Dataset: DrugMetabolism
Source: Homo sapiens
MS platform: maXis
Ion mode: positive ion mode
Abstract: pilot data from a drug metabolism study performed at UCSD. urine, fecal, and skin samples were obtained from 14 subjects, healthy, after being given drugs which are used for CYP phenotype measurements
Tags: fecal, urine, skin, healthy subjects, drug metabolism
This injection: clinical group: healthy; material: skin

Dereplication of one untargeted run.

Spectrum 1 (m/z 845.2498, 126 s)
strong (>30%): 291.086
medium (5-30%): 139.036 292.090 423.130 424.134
Composition C40H45O20+; not identified further. Class: Flavonoids.
Structure candidates for C20H22O10 [2M+H]+, most likely first: 0.30 Oc1ccc(C2Oc3cc(OC4OCC(O)C(O)C4O)cc(O)c3CC2O)cc1O | 0.08 OCC1OC(Oc2cc(O)c3c(c2)OC(c2ccc(O)c(O)c2)C(O)C3)C(O)C1O | 0.62 something else
Annotated peaks: 291.086 C15H15O6+

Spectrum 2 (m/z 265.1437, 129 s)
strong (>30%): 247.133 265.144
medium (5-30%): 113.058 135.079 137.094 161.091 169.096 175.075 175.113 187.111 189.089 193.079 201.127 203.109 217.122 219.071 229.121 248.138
Composition C15H21O4+; not identified further.
Annotated peaks: 265.144 C15H21O4+ (precursor) | 247.133 C15H19O3+ (H2O lost) | 229.121 C15H17O2+ (2 H2O lost) | 217.122 C14H17O2+ (CH4O2 lost) | 201.127 C14H17O+ (CH2O2 + H2O lost) | 189.089 C12H13O2+ (C3H8O2 lost) | 187.111 C13H15O+ (C2H6O3 lost) | 175.113 C12H15O+ (C3H6O3 lost) | 175.075 C11H11O2+ (C4H10O2 lost) | 137.094 C9H13O+ | 135.079 C9H11O+ | 113.058 C6H9O2+

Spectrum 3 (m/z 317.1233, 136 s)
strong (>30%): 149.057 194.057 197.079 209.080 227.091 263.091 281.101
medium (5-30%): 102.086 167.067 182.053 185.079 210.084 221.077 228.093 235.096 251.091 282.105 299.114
C14H21O8+; most likely C14H20O8 as [M+H]+. No structure assigned.
Annotated peaks: 299.114 C14H19O7+ (H2O lost) | 281.101 C14H17O6+ (2 H2O lost) | 263.091 C14H15O5+ (3 H2O lost) | 251.091 C13H15O5+ (CH6O3 lost) | 235.096 C13H15O4+ (CH6O4 lost) | 227.091 C11H15O5+ (C3H6O3 lost) | 209.080 C11H13O4+ | 197.079 C10H13O4+ | 185.079 C9H13O4+

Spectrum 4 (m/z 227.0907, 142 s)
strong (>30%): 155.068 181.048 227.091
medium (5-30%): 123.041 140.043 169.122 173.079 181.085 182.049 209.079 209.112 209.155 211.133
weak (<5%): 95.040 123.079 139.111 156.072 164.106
C11H15O5+; most likely C11H14O5 as [M+H]+. No structure assigned. Class: Organooxygen compounds.
Structure candidates for C11H14O5 [M+H]+, most likely first: 0.33 COc1cc(C(=O)CCO)cc(OC)c1O | 0.15 3-hydroxy-1-(2-hydroxy-4,5-dimethoxyphenyl)propan-1-one, COc1cc(O)c(C(=O)CCO)cc1OC | 0.06 3-hydroxy-1-(3-hydroxy-4,5-dimethoxyphenyl)propan-1-one, COc1cc(C(=O)CCO)cc(O)c1OC | 0.03 3-hydroxy-1-(2-hydroxy-4,6-dimethoxyphenyl)propan-1-one, COc1cc(O)c(C(=O)CCO)c(OC)c1 | 0.43 something else
Annotated peaks: 227.091 C11H15O5+ (precursor) | 209.079 C11H13O4+ (H2O lost) | 181.085 C10H13O3+ (CH2O2 lost) | 181.048 C9H9O4+ (C2H6O lost) | 173.079 C8H13O4+ (C3H2O lost) | 155.068 C8H11O3+ (C3H4O2 lost) | 139.111 C9H15O+ (C2O4 lost) | 123.079 C8H11O+

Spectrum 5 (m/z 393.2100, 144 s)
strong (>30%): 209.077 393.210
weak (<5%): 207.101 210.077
Composition C16H34NaO9+; not identified further. Another ion of the same compound would help confirm this.
Annotated peaks: 393.210 C16H34NaO9+ (precursor) | 207.101 C12H15O3+

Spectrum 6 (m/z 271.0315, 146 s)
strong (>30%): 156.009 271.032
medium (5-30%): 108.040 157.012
Neutral formula C9H10N4O2S2 ([M+H]+); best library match sulfamethizole, SMILES Cc1nnc(NS(=O)(=O)c2ccc(N)cc2)s1. Belongs to Benzene and substituted derivatives.

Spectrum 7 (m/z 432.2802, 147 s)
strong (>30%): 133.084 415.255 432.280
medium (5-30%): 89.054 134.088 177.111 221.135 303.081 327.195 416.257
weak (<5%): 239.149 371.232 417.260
Composition C18H42NO10+; not identified further. Another ion of the same compound would help confirm this.
Annotated peaks: 432.280 C18H42NO10+ (precursor) | 415.255 C18H39O10+ (NH3 lost) | 239.149 C10H23O6+ | 221.135 C10H21O5+ | 177.111 C8H17O4+ | 133.084 C6H13O3+

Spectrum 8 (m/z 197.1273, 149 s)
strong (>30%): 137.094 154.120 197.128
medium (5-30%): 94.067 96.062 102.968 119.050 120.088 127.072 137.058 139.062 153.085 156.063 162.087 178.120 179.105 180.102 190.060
Composition C10H17N2O2+; not identified further. Another ion of the same compound would help confirm this.
Annotated peaks: 197.128 C10H17N2O2+ (precursor) | 180.102 C10H14NO2+ (NH3 lost) | 137.094 C9H13O+ (CH4N2O lost) | 137.058 C8H9O2+ (C2H8N2 lost)

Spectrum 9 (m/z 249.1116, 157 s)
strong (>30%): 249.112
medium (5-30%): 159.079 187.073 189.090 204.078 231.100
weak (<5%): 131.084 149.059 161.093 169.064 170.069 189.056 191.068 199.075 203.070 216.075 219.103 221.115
Composition C14H17O4+; not identified further.
Annotated peaks: 249.112 C14H17O4+ (precursor) | 231.100 C14H15O3+ (H2O lost) | 221.115 C13H17O3+ (CO lost) | 219.103 C13H15O3+ (CH2O lost) | 203.070 C12H11O3+ (C2H6O lost) | 199.075 C13H11O2+ (CH6O2 lost) | 191.068 C11H11O3+ (C3H6O lost) | 189.090 C12H13O2+ (C2H4O2 lost) | 187.073 C12H11O2+ (C2H6O2 lost) | 169.064 C12H9O+ (C2H8O3 lost) | 159.079 C11H11O+ (C3H6O3 lost) | 149.059 C9H9O2+ | 131.084 C10H11+

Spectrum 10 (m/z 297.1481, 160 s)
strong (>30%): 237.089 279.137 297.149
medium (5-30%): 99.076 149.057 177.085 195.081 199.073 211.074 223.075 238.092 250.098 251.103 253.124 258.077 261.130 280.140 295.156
Composition C19H21O3+; not identified further.
Annotated peaks: 297.149 C19H21O3+ (precursor) | 279.137 C19H19O2+ (H2O lost) | 253.124 C17H17O2+ (C2H4O lost) | 251.103 C17H15O2+ (C2H6O lost) | 237.089 C16H13O2+ (C3H8O lost) | 223.075 C15H11O2+ (C4H10O lost) | 211.074 C14H11O2+ (C5H10O lost) | 199.073 C13H11O2+ (C6H10O lost) | 195.081 C14H11O+ | 149.057 C9H9O2+

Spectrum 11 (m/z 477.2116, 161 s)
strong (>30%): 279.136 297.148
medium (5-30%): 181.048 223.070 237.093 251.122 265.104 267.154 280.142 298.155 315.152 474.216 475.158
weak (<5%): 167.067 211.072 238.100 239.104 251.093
Composition C25H33O9+; not identified further.
Annotated peaks: 297.148 C19H21O3+ | 279.136 C19H19O2+ | 265.104 C14H17O5+ | 239.104 C16H15O2+ | 181.048 C9H9O4+

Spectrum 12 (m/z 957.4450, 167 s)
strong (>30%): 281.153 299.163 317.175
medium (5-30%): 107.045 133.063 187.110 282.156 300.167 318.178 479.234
Composition C50H69O18+; not identified further.
Structure candidates for C25H34O9 [2M+H]+, most likely first: 0.30 OCC1OC(OC(CCc2ccc(O)cc2)CC(O)CCc2ccc(O)cc2)C(O)C(O)C1O | 0.70 something else
Annotated peaks: 317.175 C19H25O4+ | 299.163 C19H23O3+ | 281.153 C19H21O2+ | 187.110 C13H15O+ | 133.063 C9H9O+

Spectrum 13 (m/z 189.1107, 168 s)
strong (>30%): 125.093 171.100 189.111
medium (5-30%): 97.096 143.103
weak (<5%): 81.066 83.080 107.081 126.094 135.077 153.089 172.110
Azelaic acid, C9H16O4, [M+H]+, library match (level 2). SMILES O=C(O)CCCCCCCC(=O)O Lipid shorthand: FA 9:1;O2. Compound class: Lipids and lipid-like molecules > Fatty Acyls.
Annotated peaks: 189.111 C9H17O4+ (precursor) | 171.100 C9H15O3+ (H2O lost) | 153.089 C9H13O2+ (2 H2O lost)

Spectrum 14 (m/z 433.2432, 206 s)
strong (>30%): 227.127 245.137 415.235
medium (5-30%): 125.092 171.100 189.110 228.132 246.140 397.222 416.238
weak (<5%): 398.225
Ion formula probably C21H37O9+.
Annotated peaks: 415.235 C21H35O8+ (H2O lost) | 397.222 C21H33O7+ (2 H2O lost) | 245.137 C12H21O5+ | 227.127 C12H19O4+ | 189.110 C9H17O4+ | 171.100 C9H15O3+

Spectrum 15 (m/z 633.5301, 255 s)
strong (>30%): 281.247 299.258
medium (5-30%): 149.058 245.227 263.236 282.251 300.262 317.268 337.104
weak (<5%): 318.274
Composition C36H73O8+; not identified further. Class: Fatty Acyls.
Annotated peaks: 317.268 C18H37O4+ | 299.258 C18H35O3+ | 281.247 C18H33O2+ | 263.236 C18H31O+ | 245.227 C18H29+ | 149.058 C9H9O2+

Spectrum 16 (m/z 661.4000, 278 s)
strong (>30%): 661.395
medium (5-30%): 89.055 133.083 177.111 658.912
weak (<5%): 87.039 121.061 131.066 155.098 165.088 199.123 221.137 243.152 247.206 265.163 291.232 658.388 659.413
No confident match or formula.

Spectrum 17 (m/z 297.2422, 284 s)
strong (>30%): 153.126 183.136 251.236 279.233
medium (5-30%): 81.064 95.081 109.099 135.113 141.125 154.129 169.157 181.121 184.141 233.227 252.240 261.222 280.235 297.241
C18H33O3+; most likely C18H32O3 as [M+H]+. No structure assigned.
Annotated peaks: 297.241 C18H33O3+ (precursor) | 279.233 C18H31O2+ (H2O lost) | 261.222 C18H29O+ (2 H2O lost) | 251.236 C17H31O+ (CH2O2 lost) | 233.227 C17H29+ (CH2O2 + H2O lost) | 183.136 C11H19O2+ | 181.121 C11H17O2+ | 169.157 C11H21O+ | 153.126 C10H17O+

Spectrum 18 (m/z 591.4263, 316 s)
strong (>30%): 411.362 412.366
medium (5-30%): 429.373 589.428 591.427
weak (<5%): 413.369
C35H59O7+; most likely C35H58O7 as [M+H]+. No structure assigned.
Structure candidates for C35H58O7 [M+H]+, most likely first: 0.47 CCC(CCC(C)C1CCC2C3C(=O)C=C4CC(OC5OC(CO)C(O)C(O)C5O)CCC4(C)C3CCC12C)C(C)C | 0.53 something else
Annotated peaks: 591.427 C35H59O7+ (precursor) | 429.373 C29H49O2+ | 411.362 C29H47O+

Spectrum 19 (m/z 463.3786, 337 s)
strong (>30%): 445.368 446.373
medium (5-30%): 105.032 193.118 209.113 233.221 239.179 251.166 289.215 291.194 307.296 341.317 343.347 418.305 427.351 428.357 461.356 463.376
Ion formula probably C29H51O4+.
Annotated peaks: 463.376 C29H51O4+ (precursor) | 445.368 C29H49O3+ (H2O lost) | 427.351 C29H47O2+ (2 H2O lost) | 341.317 C25H41+ | 307.296 C21H39O+ | 291.194 C18H27O3+ | 289.215 C19H29O2+ | 251.166 C15H23O3+ | 239.179 C18H23+ | 105.032 C7H5O+

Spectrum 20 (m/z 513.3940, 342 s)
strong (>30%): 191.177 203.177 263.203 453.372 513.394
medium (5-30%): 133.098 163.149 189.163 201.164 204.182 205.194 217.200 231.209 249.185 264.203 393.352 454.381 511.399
Composition C33H53O4+; not identified further. Class: Prenol lipids.
Annotated peaks: 513.394 C33H53O4+ (precursor) | 453.372 C31H49O2+ (C2H4O2 lost) | 393.352 C29H45+ | 249.185 C16H25O2+ | 231.209 C17H27+ | 205.194 C15H25+ | 203.177 C15H23+ | 201.164 C15H21+ | 191.177 C14H23+ | 189.163 C14H21+

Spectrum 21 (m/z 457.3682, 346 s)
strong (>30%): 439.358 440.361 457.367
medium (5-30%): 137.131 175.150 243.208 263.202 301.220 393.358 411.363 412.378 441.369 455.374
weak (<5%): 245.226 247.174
C30H49O3+; most likely C30H48O3 as [M+H]+. No structure assigned.
Structure candidates for C30H48O3 [M+H]+, most likely first: 0.22 Bryonolic acid, CC1(C(=O)O)CCC2(C)CCC3(C)C4=C(CCC3(C)C2C1)C1(C)CCC(O)C(C)(C)C1CC4 | 0.11 Beta-Peltoboykinolic Acid, CC1(C)CCC2(C)CCC3(C(=O)O)C(=CCC4C5(C)CCC(O)C(C)(C)C5CCC43C)C2C1 | 0.07 Polpunonic acid, CC1C(=O)CCC2C1(C)CCC1C2(C)CCC2(C)C3CC(C)(C(=O)O)CCC3(C)CCC12C | 0.05 Katonic acid, CC1(C(=O)O)CCC2(C)CCC3(C)C(=CCC4C5(C)CCC(O)C(C)(C)C5CCC43C)C2C1 | 0.55 something else
Annotated peaks: 457.367 C30H49O3+ (precursor) | 439.358 C30H47O2+ (H2O lost) | 411.363 C29H47O+ (CH2O2 lost) | 245.226 C18H29+ | 243.208 C18H27+ | 137.131 C10H17+

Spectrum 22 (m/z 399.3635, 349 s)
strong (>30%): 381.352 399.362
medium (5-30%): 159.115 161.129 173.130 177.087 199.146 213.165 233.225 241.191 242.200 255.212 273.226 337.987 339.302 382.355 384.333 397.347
Ion formula probably C28H47O+. Class: Steroids and steroid derivatives.
Annotated peaks: 399.362 C28H47O+ (precursor) | 381.352 C28H45+ (H2O lost) | 339.302 C25H39+ (C3H8O lost) | 255.212 C19H27+ | 233.225 C17H29+ | 199.146 C15H19+ | 173.130 C13H17+ | 159.115 C12H15+

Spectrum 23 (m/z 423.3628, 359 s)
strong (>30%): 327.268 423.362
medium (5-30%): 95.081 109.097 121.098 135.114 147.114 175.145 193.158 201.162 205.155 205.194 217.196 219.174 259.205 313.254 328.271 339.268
Ion formula probably C30H47O+.
Annotated peaks: 423.362 C30H47O+ (precursor) | 339.268 C24H35O+ (C6H12 lost) | 327.268 C23H35O+ (C7H12 lost) | 313.254 C22H33O+ | 259.205 C18H27O+ | 219.174 C15H23O+ | 217.196 C16H25+ | 205.194 C15H25+ | 201.162 C15H21+ | 193.158 C13H21O+

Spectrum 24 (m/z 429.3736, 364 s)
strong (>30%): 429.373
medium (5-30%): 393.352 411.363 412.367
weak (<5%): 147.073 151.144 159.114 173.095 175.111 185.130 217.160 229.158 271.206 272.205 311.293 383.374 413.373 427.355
Composition C29H49O2+; not identified further.
Annotated peaks: 429.373 C29H49O2+ (precursor) | 411.363 C29H47O+ (H2O lost) | 393.352 C29H45+ (2 H2O lost) | 311.293 C20H39O2+ | 271.206 C19H27O+ | 229.158 C16H21O+ | 185.130 C14H17+ | 175.111 C12H15O+ | 173.095 C12H13O+

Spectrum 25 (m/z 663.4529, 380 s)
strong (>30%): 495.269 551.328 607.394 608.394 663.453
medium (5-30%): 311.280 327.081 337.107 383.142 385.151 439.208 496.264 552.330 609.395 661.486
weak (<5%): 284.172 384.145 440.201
Level 3: C42H63O4P | [M+H]+ | Tris(2,4-di-tert-butylphenyl)phosphate or isomer | CC(C)(C)c1ccc(OP(=O)(Oc2ccc(C(C)(C)C)cc2C(C)(C)C)Oc2ccc(C(C)(C)C)cc2C(C)(C)C)c(C(C)(C)C)c1. (Organic acids and derivatives / Organic phosphoric acids and derivatives).
Annotated peaks: 663.453 C42H64O4P+ (precursor) | 607.394 C38H56O4P+ (C4H8 lost) | 551.328 C34H48O4P+ | 495.269 C30H40O4P+ | 383.142 C22H24O4P+
